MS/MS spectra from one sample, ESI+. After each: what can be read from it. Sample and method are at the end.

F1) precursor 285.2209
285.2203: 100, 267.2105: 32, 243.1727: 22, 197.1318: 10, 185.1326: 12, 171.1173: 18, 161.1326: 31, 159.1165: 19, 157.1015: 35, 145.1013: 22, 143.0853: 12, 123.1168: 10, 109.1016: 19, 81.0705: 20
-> The ion is C20H29O+. Estimated probability 1.00. Eluted at 347 s.
Peak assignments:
  81.0705: C6H9+
  109.1016: C8H13+ (loss of C12H16O)
  123.1168: C9H15+ (loss of C11H14O)
  143.0853: C11H11+ (loss of C9H18O)
  145.1013: C11H13+ (loss of C9H16O)
  157.1015: C12H13+ (loss of C8H16O)
  159.1165: C12H15+ (loss of C8H14O)
  161.1326: C12H17+ (loss of C8H12O)
  171.1173: C13H15+ (loss of C7H14O)
  185.1326: C14H17+ (loss of C6H12O)
  197.1318: C15H17+ (loss of C5H12O)
  267.2105: C20H27+ (loss of H2O)
  285.2203: precursor

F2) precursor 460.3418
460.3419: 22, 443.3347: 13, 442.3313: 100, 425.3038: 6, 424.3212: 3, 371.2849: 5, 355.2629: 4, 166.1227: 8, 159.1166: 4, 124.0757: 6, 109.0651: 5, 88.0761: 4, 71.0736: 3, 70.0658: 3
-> The ion is C28H46NO4+. Estimated probability 0.99. Eluted at 334 s.
Peak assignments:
  88.0761: C4H10NO+
  109.0651: C7H9O+
  124.0757: C7H10NO+
  159.1166: C12H15+
  166.1227: C10H16NO+
  355.2629: C24H35O2+ (loss of C4H11NO2)
  442.3313: C28H44NO3+ (loss of H2O)
  460.3419: precursor

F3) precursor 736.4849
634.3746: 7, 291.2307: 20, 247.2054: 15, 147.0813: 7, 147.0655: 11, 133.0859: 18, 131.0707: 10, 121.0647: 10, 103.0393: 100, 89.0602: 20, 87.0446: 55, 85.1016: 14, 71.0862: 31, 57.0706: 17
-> Likely formula C37H66O13 ([M+NH4]+, ion C37H70NO13+). Class: Phenol ethers. Estimated probability 0.98. Eluted at 408 s.
Peak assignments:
  57.0706: C4H9+
  71.0862: C5H11+
  85.1016: C6H13+
  87.0446: C4H7O2+
  89.0602: C4H9O2+
  103.0393: C4H7O3+
  121.0647: C8H9O+
  131.0707: C6H11O3+
  133.0859: C6H13O3+
  147.0655: C6H11O4+
  147.0813: C10H11O+
  247.2054: C17H27O+
Structure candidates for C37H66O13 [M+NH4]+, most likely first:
  CCCCCCCCCc1ccc(OCCOCCOCCOCCOCCOCCOCCOCCOCCOCCOCC(=O)O)cc1: 0.45
  CCC(C)CCC(CC)c1ccc(OCCOCCOCCOCCOCCOCCOCCOCCOCCOCCOCC(=O)O)cc1: 0.07
  not listed: 0.48

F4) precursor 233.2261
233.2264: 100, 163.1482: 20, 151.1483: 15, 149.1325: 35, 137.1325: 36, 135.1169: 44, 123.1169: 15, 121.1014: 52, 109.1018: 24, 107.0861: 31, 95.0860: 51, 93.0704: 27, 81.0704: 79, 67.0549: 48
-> The ion is C17H29+. Estimated probability 1.00. Eluted at 402 s.
Peak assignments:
  67.0549: C5H7+ (loss of C12H22)
  81.0704: C6H9+ (loss of C11H20)
  93.0704: C7H9+ (loss of C10H20)
  95.0860: C7H11+ (loss of C10H18)
  107.0861: C8H11+ (loss of C9H18)
  109.1018: C8H13+ (loss of C9H16)
  121.1014: C9H13+ (loss of C8H16)
  123.1169: C9H15+ (loss of C8H14)
  135.1169: C10H15+ (loss of C7H14)
  137.1325: C10H17+ (loss of C7H12)
  149.1325: C11H17+ (loss of C6H12)
  151.1483: C11H19+ (loss of C6H10)
  163.1482: C12H19+ (loss of C5H10)
  233.2264: precursor
Structure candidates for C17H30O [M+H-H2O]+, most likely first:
  heptadeca-7,9,12-trien-6-ol, CCCCC=CCC=CC=CC(O)CCCCC: 0.11
  C=CCCCCCC(O)C=CC=CCCCCC (in silico): 0.04
  not listed: 0.85

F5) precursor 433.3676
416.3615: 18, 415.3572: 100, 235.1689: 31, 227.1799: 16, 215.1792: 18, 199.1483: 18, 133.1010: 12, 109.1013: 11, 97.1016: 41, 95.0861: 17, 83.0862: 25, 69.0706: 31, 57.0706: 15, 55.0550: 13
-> Ion formula probably C28H49O3+. Estimated probability 0.74. Eluted at 419 s.
Peak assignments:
  55.0550: C4H7+
  57.0706: C4H9+
  69.0706: C5H9+
  83.0862: C6H11+
  95.0861: C7H11+
  97.1016: C7H13+
  109.1013: C8H13+
  133.1010: C10H13+
  199.1483: C15H19+
  215.1792: C16H23+
  227.1799: C17H23+
  235.1689: C15H23O2+ (loss of C13H26O)
  415.3572: C28H47O2+ (loss of H2O)

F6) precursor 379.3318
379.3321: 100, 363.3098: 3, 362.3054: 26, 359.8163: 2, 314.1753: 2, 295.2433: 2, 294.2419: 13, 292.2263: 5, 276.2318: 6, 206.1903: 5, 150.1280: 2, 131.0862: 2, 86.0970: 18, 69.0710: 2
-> The ion is C23H43N2O2+. Estimated probability 0.98. Eluted at 328 s.
Peak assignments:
  86.0970: C5H12N+
  131.0862: C10H11+
  150.1280: C10H16N+
  206.1903: C14H24N+ (loss of C9H19NO2)
  276.2318: C18H30NO+ (loss of C5H13NO)
  362.3054: C23H40NO2+ (loss of NH3)
  379.3321: precursor

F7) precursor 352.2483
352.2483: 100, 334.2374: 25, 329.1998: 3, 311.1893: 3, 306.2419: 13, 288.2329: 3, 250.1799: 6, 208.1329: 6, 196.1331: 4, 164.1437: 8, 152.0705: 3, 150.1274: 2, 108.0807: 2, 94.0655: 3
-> Likely formula C20H33NO4 ([M+H]+, ion C20H34NO4+). Estimated probability 0.94. Eluted at 373 s.
Peak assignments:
  94.0655: C6H8N+
  108.0807: C7H10N+
  150.1274: C10H16N+
  152.0705: C8H10NO2+
  164.1437: C11H18N+ (loss of C9H16O4)
  196.1331: C11H18NO2+ (loss of C9H16O2)
  208.1329: C12H18NO2+ (loss of C8H16O2)
  250.1799: C15H24NO2+ (loss of C5H10O2)
  288.2329: C19H30NO+ (loss of CH2O2 + H2O)
  334.2374: C20H32NO3+ (loss of H2O)
  352.2483: precursor

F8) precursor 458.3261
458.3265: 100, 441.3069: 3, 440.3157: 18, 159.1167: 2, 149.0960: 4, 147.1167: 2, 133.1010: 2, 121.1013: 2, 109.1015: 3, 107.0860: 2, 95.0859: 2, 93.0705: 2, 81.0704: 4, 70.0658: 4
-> The ion is C28H44NO4+. Estimated probability 0.99. Eluted at 349 s.
Peak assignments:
  70.0658: C4H8N+
  81.0704: C6H9+
  93.0705: C7H9+
  95.0859: C7H11+
  107.0860: C8H11+
  109.1015: C8H13+
  121.1013: C9H13+
  133.1010: C10H13+
  147.1167: C11H15+
  149.0960: C10H13O+
  159.1167: C12H15+
  440.3157: C28H42NO3+ (loss of H2O)
  458.3265: precursor

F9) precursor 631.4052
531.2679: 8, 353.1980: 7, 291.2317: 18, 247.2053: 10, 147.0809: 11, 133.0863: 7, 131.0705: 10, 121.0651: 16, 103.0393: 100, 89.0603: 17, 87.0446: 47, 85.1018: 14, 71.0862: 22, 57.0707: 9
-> Likely formula C33H58O11 ([M+H]+, ion C33H59O11+). Estimated probability 0.96. Eluted at 411 s.
Peak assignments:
  57.0707: C4H9+
  71.0862: C5H11+
  85.1018: C6H13+
  87.0446: C4H7O2+
  89.0603: C4H9O2+
  103.0393: C4H7O3+
  121.0651: C8H9O+
  131.0705: C6H11O3+
  133.0863: C6H13O3+
  147.0809: C10H11O+
  247.2053: C17H27O+
  291.2317: C19H31O2+
Structure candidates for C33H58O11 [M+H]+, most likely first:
  CCCCCCCCCc1ccc(OCCOCCOCCOCCOCCOCCOCCOCCOCC(=O)O)cc1 (in silico): 0.20
  not listed: 0.80

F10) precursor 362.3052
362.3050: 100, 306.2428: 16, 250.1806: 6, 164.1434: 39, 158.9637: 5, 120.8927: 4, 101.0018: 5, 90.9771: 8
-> The ion is C23H40NO2+. Estimated probability 0.93. Eluted at 485 s.
Peak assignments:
  164.1434: C11H18N+ (loss of C12H22O2)
  250.1806: C15H24NO2+ (loss of C8H16)
  306.2428: C19H32NO2+ (loss of C4H8)
  362.3050: precursor

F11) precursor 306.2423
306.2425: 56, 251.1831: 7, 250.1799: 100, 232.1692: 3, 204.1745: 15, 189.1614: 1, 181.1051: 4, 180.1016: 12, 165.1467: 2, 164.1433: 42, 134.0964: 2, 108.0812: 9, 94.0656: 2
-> The ion is C19H32NO2+. Estimated probability 0.99. Eluted at 367 s.
Peak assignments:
  108.0812: C7H10N+ (loss of C12H22O2)
  164.1433: C11H18N+ (loss of C8H14O2)
  180.1016: C10H14NO2+ (loss of C9H18)
  204.1745: C14H22N+ (loss of C5H10O2)
  250.1799: C15H24NO2+ (loss of C4H8)
  306.2425: precursor

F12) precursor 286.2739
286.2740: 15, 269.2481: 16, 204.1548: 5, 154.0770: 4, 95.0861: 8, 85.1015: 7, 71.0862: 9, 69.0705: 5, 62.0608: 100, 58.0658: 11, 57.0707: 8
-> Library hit: Pentadecanoyl Ethanolamide; C17H35NO2; [M+H]+; CCCCCCCCCCCCCCC(=O)NCCO. The spectrum does not place double bonds or branches. Eluted at 405 s.
Peak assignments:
  57.0707: C4H9+
  62.0608: C2H8NO+
  69.0705: C5H9+
  71.0862: C5H11+
  85.1015: C6H13+
  95.0861: C7H11+ (loss of C10H25NO2)
  269.2481: C17H33O2+ (loss of NH3)
  286.2740: precursor

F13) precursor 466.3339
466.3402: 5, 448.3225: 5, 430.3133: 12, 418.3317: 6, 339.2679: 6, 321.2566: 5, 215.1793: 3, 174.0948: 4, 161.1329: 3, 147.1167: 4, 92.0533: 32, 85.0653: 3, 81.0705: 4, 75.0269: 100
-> Likely formula C27H47NO3S ([M+H]+, ion C27H48NO3S+). Class: Steroids and steroid derivatives. Estimated probability 0.83. Eluted at 318 s.
Peak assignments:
  75.0269: C3H7S+
  92.0533: C3H10NS+
  339.2679: C24H35O+ (loss of C3H13NO2S)
  418.3317: C26H44NO3+ (loss of CH4S)
  430.3133: C27H44NOS+ (loss of 2 H2O)
  466.3402: precursor
Structure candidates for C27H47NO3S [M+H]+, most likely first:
  CSCCNC(=O)CCC(C)C1CCC2C3CCC4CC(O)CCC4(C)C3CC(O)C12C: 0.16
  CSCCNC(=O)CCC(C)C1CCC2C3C(O)CC4CC(O)CCC4(C)C3CCC12C: 0.11
  CSCCNC(=O)CCC(C)C1CCC2C3CC(O)C4CC(O)CCC4(C)C3CCC12C (in silico): 0.03
  not listed: 0.70

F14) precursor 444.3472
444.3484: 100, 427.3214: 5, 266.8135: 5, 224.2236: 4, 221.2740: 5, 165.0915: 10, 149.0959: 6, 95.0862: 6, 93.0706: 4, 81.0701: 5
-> The ion is C28H46NO3+. Estimated probability 0.96. Eluted at 432 s.
Peak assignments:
  81.0701: C6H9+
  93.0706: C7H9+
  95.0862: C7H11+
  149.0959: C10H13O+
  165.0915: C10H13O2+
  427.3214: C28H43O3+ (loss of NH3)
  444.3484: precursor

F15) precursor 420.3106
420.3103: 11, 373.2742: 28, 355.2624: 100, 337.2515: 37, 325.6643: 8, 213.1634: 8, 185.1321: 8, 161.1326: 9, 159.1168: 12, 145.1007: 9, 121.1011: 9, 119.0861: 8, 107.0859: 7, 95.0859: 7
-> The ion is C25H42NO4+. Class: Steroids and steroid derivatives. Estimated probability 1.00. Eluted at 348 s.
Peak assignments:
  95.0859: C7H11+
  107.0859: C8H11+
  119.0861: C9H11+
  121.1011: C9H13+
  145.1007: C11H13+
  159.1168: C12H15+
  161.1326: C12H17+
  185.1321: C14H17+
  213.1634: C16H21+
  355.2624: C24H35O2+ (loss of CH7NO2)
  373.2742: C24H37O3+ (loss of CH5NO)
  420.3103: precursor

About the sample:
Sample origin: Rattus norvegicus
Instrument: Q Exactive
This injection: time: time point 3; sleep: ad libitum; method: C18 reverse phase, positive mode, Q Exactive; strain: Sprague Dawley; material: feces; extract: methanol-water methanol-water (1:1); treatment: prebiotic diet (GOS and polydextrose); latitude and longitude as deposited: 42.06 N, 87.67 W
Dataset: ONR Primary - Stool and Plasma
Keywords: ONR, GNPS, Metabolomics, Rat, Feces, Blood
